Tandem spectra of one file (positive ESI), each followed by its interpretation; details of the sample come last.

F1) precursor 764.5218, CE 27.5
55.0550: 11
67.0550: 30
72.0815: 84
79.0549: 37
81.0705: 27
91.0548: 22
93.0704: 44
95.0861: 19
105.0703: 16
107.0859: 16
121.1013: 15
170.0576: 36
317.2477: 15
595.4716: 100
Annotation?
Ion C43H75NO8P+, likely [M+H]+ of C43H74NO8P; structure open. Likely class: Glycerophospholipids.
Possible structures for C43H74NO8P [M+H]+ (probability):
- CCC=CCC=CCC=CCCCCCCCC(=O)OCC(COP(=O)(O)OCCN(C)C)OC(=O)CCCCCCCC=CCC=CCC=CCC (0.43)
- none of these (0.57)
Peak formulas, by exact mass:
- 55.0550 C4H7+
- 67.0550 C5H7+
- 72.0815 C4H10N+
- 79.0549 C6H7+
- 81.0705 C6H9+
- 91.0548 C7H7+
- 93.0704 C7H9+
- 95.0861 C7H11+
- 105.0703 C8H9+
- 107.0859 C8H11+
- 121.1013 C9H13+
- 170.0576 C4H13NO4P+
- 317.2477 C21H33O2+
- 595.4716 C39H63O4+

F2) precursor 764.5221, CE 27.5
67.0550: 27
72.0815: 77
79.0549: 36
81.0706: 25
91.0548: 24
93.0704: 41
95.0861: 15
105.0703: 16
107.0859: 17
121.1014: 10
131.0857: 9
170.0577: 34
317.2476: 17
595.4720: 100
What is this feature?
Ion C43H75NO8P+, likely [M+H]+ of C43H74NO8P; structure open.
Possible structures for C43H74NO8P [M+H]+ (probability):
- CCC=CCC=CCC=CCCCCCCCC(=O)OCC(COP(=O)(O)OCCN(C)C)OC(=O)CCCCCCCC=CCC=CCC=CCC (0.43)
- none of these (0.57)
Peak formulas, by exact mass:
- 67.0550 C5H7+
- 72.0815 C4H10N+
- 79.0549 C6H7+
- 81.0706 C6H9+
- 91.0548 C7H7+
- 93.0704 C7H9+
- 95.0861 C7H11+
- 105.0703 C8H9+
- 107.0859 C8H11+
- 121.1014 C9H13+
- 131.0857 C10H11+
- 170.0577 C4H13NO4P+
- 317.2476 C21H33O2+
- 595.4720 C39H63O4+

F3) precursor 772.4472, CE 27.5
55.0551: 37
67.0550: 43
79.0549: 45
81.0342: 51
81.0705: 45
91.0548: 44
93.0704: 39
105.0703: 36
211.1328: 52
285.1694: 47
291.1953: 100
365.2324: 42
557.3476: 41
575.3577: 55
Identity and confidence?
Ion C39H66NO14+, likely [M+NH4]+ of C39H62O14; structure open.
Peak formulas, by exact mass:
- 55.0551 C4H7+
- 67.0550 C5H7+
- 79.0549 C6H7+
- 81.0342 C5H5O+
- 81.0705 C6H9+
- 91.0548 C7H7+
- 93.0704 C7H9+
- 105.0703 C8H9+
- 211.1328 C12H19O3+
- 285.1694 C15H25O5+
- 291.1953 C18H27O3+
- 365.2324 C21H33O5+
- 575.3577 C33H51O8+

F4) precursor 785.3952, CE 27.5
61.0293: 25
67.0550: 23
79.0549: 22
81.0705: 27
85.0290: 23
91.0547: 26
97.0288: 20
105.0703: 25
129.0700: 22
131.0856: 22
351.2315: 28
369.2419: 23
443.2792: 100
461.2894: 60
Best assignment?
Composition C39H61O16+; not identified further.
Peak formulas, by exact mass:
- 61.0293 C2H5O2+
- 67.0550 C5H7+
- 79.0549 C6H7+
- 81.0705 C6H9+
- 85.0290 C4H5O2+
- 91.0547 C7H7+
- 97.0288 C5H5O2+
- 105.0703 C8H9+
- 129.0700 C10H9+
- 131.0856 C10H11+
- 351.2315 C24H31O2+
- 369.2419 C24H33O3+
- 443.2792 C27H39O5+
- 461.2894 C27H41O6+

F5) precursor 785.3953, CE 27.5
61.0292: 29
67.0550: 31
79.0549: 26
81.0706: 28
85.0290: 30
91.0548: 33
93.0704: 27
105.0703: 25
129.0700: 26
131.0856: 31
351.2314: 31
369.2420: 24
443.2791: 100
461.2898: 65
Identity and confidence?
Composition C39H61O16+; not identified further.
Peak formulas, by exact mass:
- 61.0292 C2H5O2+
- 67.0550 C5H7+
- 79.0549 C6H7+
- 81.0706 C6H9+
- 85.0290 C4H5O2+
- 91.0548 C7H7+
- 93.0704 C7H9+
- 105.0703 C8H9+
- 129.0700 C10H9+
- 131.0856 C10H11+
- 351.2314 C24H31O2+
- 369.2420 C24H33O3+
- 443.2791 C27H39O5+
- 461.2898 C27H41O6+

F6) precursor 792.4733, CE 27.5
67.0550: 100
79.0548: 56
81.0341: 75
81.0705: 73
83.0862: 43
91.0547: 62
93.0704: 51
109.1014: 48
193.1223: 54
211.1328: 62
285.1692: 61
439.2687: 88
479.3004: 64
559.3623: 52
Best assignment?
Ion C39H70NO15+, likely [M+NH4]+ of C39H66O15; structure open.
Peak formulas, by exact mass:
- 67.0550 C5H7+
- 79.0548 C6H7+
- 81.0341 C5H5O+
- 81.0705 C6H9+
- 83.0862 C6H11+
- 91.0547 C7H7+
- 93.0704 C7H9+
- 109.1014 C8H13+
- 193.1223 C12H17O2+
- 211.1328 C12H19O3+
- 285.1692 C15H25O5+
- 439.2687 C24H39O7+
- 479.3004 C27H43O7+

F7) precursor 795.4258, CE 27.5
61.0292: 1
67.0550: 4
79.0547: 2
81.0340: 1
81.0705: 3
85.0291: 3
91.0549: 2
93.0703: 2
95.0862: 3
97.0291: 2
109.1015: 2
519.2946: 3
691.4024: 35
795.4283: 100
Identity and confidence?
Unassigned.

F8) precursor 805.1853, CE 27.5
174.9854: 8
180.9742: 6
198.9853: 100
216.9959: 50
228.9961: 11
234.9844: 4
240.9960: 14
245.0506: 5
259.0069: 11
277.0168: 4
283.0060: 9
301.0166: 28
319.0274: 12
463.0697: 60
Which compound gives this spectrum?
No confident match or formula.

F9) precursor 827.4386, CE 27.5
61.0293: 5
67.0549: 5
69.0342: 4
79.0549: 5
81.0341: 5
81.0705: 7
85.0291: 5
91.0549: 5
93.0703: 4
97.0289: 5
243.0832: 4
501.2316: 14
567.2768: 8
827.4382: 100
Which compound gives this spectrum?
Ion C40H68NaO16+, likely [M+Na]+ of C40H68O16; structure open.
Peak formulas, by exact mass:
- 61.0293 C2H5O2+
- 67.0549 C5H7+
- 69.0342 C4H5O+
- 79.0549 C6H7+
- 81.0341 C5H5O+
- 81.0705 C6H9+
- 85.0291 C4H5O2+
- 91.0549 C7H7+
- 93.0703 C7H9+
- 97.0289 C5H5O2+
- 243.0832 C9H16NaO6+
- 567.2768 C27H44NaO11+
- 827.4382 C40H68NaO16+ (precursor)

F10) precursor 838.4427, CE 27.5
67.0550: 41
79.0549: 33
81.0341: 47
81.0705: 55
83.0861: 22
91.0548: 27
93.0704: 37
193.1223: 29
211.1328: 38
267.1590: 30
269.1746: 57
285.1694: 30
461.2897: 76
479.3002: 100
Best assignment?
Ion C39H68NO18+, likely [M+NH4]+ of C39H64O18; structure open.
Peak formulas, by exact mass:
- 67.0550 C5H7+
- 79.0549 C6H7+
- 81.0341 C5H5O+
- 81.0705 C6H9+
- 83.0861 C6H11+
- 91.0548 C7H7+
- 93.0704 C7H9+
- 193.1223 C12H17O2+
- 211.1328 C12H19O3+
- 267.1590 C15H23O4+
- 269.1746 C15H25O4+
- 285.1694 C15H25O5+
- 461.2897 C27H41O6+
- 479.3002 C27H43O7+

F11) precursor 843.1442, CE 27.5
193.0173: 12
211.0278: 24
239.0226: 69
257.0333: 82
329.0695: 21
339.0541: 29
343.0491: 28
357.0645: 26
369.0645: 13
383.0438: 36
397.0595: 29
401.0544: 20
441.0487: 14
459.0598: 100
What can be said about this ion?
No annotation.

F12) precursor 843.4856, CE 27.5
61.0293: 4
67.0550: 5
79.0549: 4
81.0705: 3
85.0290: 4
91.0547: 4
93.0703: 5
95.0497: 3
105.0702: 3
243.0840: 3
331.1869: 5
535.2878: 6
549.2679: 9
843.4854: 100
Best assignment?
Ion C45H72NaO13+, likely [M+Na]+ of C45H72O13; structure open.
Peak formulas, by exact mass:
- 61.0293 C2H5O2+
- 67.0550 C5H7+
- 79.0549 C6H7+
- 81.0705 C6H9+
- 85.0290 C4H5O2+
- 91.0547 C7H7+
- 93.0703 C7H9+
- 95.0497 C6H7O+
- 105.0702 C8H9+
- 243.0840 C9H16NaO6+
- 535.2878 C27H44NaO9+
- 843.4854 C45H72NaO13+ (precursor)

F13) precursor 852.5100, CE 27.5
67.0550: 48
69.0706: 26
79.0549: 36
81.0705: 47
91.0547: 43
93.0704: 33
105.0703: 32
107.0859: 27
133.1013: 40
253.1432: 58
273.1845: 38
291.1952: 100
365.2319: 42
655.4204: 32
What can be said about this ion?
Ion C45H74NO14+, likely [M+NH4]+ of C45H70O14; structure open.
Peak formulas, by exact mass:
- 67.0550 C5H7+
- 69.0706 C5H9+
- 79.0549 C6H7+
- 81.0705 C6H9+
- 91.0547 C7H7+
- 93.0704 C7H9+
- 105.0703 C8H9+
- 107.0859 C8H11+
- 133.1013 C10H13+
- 253.1432 C14H21O4+
- 273.1845 C18H25O2+
- 291.1952 C18H27O3+
- 365.2319 C21H33O5+
- 655.4204 C39H59O8+

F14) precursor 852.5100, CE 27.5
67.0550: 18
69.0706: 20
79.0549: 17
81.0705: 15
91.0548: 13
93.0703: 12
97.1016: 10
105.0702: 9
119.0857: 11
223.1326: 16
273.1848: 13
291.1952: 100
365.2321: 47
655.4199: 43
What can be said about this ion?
Ion C45H74NO14+, likely [M+NH4]+ of C45H70O14; structure open.
Peak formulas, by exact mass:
- 67.0550 C5H7+
- 69.0706 C5H9+
- 79.0549 C6H7+
- 81.0705 C6H9+
- 91.0548 C7H7+
- 93.0703 C7H9+
- 97.1016 C7H13+
- 105.0702 C8H9+
- 119.0857 C9H11+
- 223.1326 C13H19O3+
- 273.1848 C18H25O2+
- 291.1952 C18H27O3+
- 365.2321 C21H33O5+
- 655.4199 C39H59O8+

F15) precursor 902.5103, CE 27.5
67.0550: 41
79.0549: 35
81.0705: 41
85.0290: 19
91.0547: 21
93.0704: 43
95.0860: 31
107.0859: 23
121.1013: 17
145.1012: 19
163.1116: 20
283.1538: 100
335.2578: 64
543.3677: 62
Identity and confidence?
Ion C45H76NO17+, likely [M+NH4]+ of C45H72O17; structure open.
Peak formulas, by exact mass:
- 67.0550 C5H7+
- 79.0549 C6H7+
- 81.0705 C6H9+
- 85.0290 C4H5O2+
- 91.0547 C7H7+
- 93.0704 C7H9+
- 95.0860 C7H11+
- 107.0859 C8H11+
- 121.1013 C9H13+
- 145.1012 C11H13+
- 163.1116 C11H15O+
- 283.1538 C15H23O5+
- 335.2578 C21H35O3+
- 543.3677 C33H51O6+

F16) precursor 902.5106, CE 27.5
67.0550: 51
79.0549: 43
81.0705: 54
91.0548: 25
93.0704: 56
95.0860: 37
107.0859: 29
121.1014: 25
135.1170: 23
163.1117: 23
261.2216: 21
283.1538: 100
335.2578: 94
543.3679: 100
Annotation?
Ion C45H76NO17+, likely [M+NH4]+ of C45H72O17; structure open.
Peak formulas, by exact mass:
- 67.0550 C5H7+
- 79.0549 C6H7+
- 81.0705 C6H9+
- 91.0548 C7H7+
- 93.0704 C7H9+
- 95.0860 C7H11+
- 107.0859 C8H11+
- 121.1014 C9H13+
- 135.1170 C10H15+
- 163.1117 C11H15O+
- 261.2216 C18H29O+
- 283.1538 C15H23O5+
- 335.2578 C21H35O3+
- 543.3679 C33H51O6+

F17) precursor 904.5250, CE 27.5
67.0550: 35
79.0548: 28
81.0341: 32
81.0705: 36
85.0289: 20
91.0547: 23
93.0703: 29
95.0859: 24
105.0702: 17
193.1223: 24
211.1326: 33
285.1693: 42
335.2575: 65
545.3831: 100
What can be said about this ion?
Ion C45H78NO17+, likely [M+NH4]+ of C45H74O17; structure open.
Peak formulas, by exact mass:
- 67.0550 C5H7+
- 79.0548 C6H7+
- 81.0341 C5H5O+
- 81.0705 C6H9+
- 85.0289 C4H5O2+
- 91.0547 C7H7+
- 93.0703 C7H9+
- 95.0859 C7H11+
- 105.0702 C8H9+
- 193.1223 C12H17O2+
- 211.1326 C12H19O3+
- 285.1693 C15H25O5+
- 335.2575 C21H35O3+
- 545.3831 C33H53O6+

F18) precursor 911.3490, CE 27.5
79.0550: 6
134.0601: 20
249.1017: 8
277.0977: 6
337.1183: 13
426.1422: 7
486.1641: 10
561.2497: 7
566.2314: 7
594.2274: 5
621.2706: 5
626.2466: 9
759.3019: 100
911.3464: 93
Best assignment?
Unassigned.

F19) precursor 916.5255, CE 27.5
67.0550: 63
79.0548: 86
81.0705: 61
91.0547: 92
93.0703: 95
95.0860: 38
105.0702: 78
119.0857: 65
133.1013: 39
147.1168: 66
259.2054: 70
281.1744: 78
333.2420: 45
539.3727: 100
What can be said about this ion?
Ion C46H78NO17+, likely [M+NH4]+ of C46H74O17; structure open.
Peak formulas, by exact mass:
- 67.0550 C5H7+
- 79.0548 C6H7+
- 81.0705 C6H9+
- 91.0547 C7H7+
- 93.0703 C7H9+
- 95.0860 C7H11+
- 105.0702 C8H9+
- 119.0857 C9H11+
- 133.1013 C10H13+
- 147.1168 C11H15+
- 259.2054 C18H27O+
- 281.1744 C16H25O4+
- 333.2420 C21H33O3+
- 539.3727 C34H51O5+

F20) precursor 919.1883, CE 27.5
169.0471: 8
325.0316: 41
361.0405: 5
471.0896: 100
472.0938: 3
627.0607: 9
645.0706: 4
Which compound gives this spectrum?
Composition C42H40NaO22+; not identified further. Likely class: Flavonoids.
Peak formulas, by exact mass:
- 169.0471 C6H10NaO4+
- 325.0316 C15H10NaO7+
- 361.0405 C13H13O12+
- 471.0896 C21H20NaO11+

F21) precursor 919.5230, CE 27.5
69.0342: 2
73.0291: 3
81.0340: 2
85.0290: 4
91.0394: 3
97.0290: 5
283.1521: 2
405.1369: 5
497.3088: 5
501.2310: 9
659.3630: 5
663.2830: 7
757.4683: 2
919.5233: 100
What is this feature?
Ion C44H80NaO18+, likely [M+Na]+ of C44H80O18; structure open. Likely class: Saccharolipids.
Peak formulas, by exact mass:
- 69.0342 C4H5O+
- 73.0291 C3H5O2+
- 81.0340 C5H5O+
- 85.0290 C4H5O2+
- 91.0394 C3H7O3+
- 97.0290 C5H5O2+
- 283.1521 C13H24NaO5+
- 405.1369 C15H26NaO11+
- 497.3088 C25H46NaO8+
- 501.2310 C22H38NaO11+
- 663.2830 C28H48NaO16+
- 919.5233 C44H80NaO18+ (precursor)

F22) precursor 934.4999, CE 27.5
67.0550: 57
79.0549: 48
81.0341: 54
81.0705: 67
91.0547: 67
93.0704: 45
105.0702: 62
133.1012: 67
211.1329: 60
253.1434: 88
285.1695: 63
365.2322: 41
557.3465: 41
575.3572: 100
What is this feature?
Ion C45H76NO19+, likely [M+NH4]+ of C45H72O19; structure open.
Peak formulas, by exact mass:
- 67.0550 C5H7+
- 79.0549 C6H7+
- 81.0341 C5H5O+
- 81.0705 C6H9+
- 91.0547 C7H7+
- 93.0704 C7H9+
- 105.0702 C8H9+
- 133.1012 C10H13+
- 211.1329 C12H19O3+
- 253.1434 C14H21O4+
- 285.1695 C15H25O5+
- 365.2322 C21H33O5+
- 557.3465 C33H49O7+
- 575.3572 C33H51O8+

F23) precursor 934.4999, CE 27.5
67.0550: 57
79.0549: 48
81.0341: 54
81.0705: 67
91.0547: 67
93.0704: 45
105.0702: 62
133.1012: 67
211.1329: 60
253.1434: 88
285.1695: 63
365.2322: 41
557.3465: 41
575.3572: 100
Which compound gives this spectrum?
Ion C45H76NO19+, likely [M+NH4]+ of C45H72O19; structure open.
Peak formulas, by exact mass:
- 67.0550 C5H7+
- 79.0549 C6H7+
- 81.0341 C5H5O+
- 81.0705 C6H9+
- 91.0547 C7H7+
- 93.0704 C7H9+
- 105.0702 C8H9+
- 133.1012 C10H13+
- 211.1329 C12H19O3+
- 253.1434 C14H21O4+
- 285.1695 C15H25O5+
- 365.2322 C21H33O5+
- 557.3465 C33H49O7+
- 575.3572 C33H51O8+

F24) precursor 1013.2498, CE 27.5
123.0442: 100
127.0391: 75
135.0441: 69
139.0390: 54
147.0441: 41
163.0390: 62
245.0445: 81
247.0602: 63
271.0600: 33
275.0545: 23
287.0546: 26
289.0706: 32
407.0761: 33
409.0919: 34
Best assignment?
Composition C54H45O20+; not identified further.
Peak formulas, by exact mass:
- 123.0442 C7H7O2+
- 127.0391 C6H7O3+
- 135.0441 C8H7O2+
- 139.0390 C7H7O3+
- 147.0441 C9H7O2+
- 163.0390 C9H7O3+
- 245.0445 C13H9O5+
- 247.0602 C13H11O5+
- 271.0600 C15H11O5+
- 275.0545 C14H11O6+
- 287.0546 C15H11O6+
- 289.0706 C15H13O6+
- 407.0761 C22H15O8+
- 409.0919 C22H17O8+

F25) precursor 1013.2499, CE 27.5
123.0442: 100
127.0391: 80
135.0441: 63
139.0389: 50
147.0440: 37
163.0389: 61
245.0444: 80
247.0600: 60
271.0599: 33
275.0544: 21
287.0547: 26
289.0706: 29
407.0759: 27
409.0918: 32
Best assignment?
Composition C54H45O20+; not identified further. Likely class: Flavonoids.
Peak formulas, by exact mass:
- 123.0442 C7H7O2+
- 127.0391 C6H7O3+
- 135.0441 C8H7O2+
- 139.0389 C7H7O3+
- 147.0440 C9H7O2+
- 163.0389 C9H7O3+
- 245.0444 C13H9O5+
- 247.0600 C13H11O5+
- 271.0599 C15H11O5+
- 275.0544 C14H11O6+
- 287.0547 C15H11O6+
- 289.0706 C15H13O6+
- 407.0759 C22H15O8+
- 409.0918 C22H17O8+

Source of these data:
Source given for the study: Cheniella glauca
Instrument: Q Exactive
Dataset: Reference metabolome of Cheniella glauca, several tissues, redundant spectra removed
